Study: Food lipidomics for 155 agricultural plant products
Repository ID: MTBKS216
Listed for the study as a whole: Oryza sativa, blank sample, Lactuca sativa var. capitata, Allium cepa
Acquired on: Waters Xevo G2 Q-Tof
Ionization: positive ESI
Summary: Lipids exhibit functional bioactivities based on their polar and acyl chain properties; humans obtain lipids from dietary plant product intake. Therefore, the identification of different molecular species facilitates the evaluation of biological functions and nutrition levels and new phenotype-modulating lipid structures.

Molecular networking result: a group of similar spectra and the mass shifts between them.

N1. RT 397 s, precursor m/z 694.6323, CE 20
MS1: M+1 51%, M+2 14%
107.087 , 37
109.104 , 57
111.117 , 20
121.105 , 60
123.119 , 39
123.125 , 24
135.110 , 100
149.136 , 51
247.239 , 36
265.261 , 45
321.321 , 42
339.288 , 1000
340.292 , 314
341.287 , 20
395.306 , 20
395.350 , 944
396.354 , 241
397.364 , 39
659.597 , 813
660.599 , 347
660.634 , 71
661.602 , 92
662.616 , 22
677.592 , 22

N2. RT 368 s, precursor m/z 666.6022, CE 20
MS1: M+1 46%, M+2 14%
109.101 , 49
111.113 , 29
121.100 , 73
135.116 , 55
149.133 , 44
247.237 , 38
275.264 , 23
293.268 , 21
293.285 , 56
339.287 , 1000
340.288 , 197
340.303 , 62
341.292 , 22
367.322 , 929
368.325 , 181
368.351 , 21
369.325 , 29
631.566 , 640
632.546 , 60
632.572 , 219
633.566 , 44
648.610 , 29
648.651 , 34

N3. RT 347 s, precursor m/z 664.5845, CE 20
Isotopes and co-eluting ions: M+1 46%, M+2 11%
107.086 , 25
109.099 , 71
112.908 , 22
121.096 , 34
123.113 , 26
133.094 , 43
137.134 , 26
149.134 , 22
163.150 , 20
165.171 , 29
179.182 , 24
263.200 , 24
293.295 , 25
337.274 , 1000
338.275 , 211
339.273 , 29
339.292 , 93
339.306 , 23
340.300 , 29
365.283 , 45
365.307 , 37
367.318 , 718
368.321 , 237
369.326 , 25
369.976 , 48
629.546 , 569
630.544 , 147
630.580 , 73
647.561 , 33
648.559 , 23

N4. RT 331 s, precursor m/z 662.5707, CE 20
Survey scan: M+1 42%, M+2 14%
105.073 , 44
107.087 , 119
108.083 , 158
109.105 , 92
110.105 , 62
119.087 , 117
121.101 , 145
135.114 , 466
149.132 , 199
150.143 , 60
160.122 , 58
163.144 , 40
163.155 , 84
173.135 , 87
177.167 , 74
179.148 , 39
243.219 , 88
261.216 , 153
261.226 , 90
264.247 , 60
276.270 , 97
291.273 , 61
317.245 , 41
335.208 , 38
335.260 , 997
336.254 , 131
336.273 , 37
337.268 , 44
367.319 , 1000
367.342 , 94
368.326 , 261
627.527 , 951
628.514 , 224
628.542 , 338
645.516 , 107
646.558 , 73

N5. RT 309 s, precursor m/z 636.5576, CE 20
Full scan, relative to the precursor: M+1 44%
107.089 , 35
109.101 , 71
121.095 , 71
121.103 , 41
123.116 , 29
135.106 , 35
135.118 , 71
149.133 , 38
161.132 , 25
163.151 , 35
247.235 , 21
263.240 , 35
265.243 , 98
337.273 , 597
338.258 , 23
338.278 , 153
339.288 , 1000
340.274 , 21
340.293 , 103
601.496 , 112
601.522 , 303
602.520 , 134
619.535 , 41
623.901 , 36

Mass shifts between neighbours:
N3 to N2: +2.018, +H2
N2 to N1: +28.030, +C2H4
N5 to N2: +30.045, +C2H6
N4 to N2: +4.031, +H4

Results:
N3: Head-group and chain ions give diacylglycerol: DG 18:2_20:1, C41H74O5, [M+NH4]+.
N2: Fragments are those of a diacylglycerol. Mass fits DG 18:1_20:1, C41H76O5, as [M+NH4]+. Double-bond positions are not determined.
N1: Head-group and chain ions give diacylglycerol: DG 18:1_22:1, C43H80O5, [M+NH4]+. Chain lengths come from the fragments; sn-positions and double-bond positions are open.
N5: diacylglycerol; DG 18:1_18:2; C39H70O5; [M+NH4]+.
N4: Ion C41H76NO5+, likely [M+NH4]+ of C41H72O5; structure open. Class: Glycerolipids. Estimated probability 0.99.
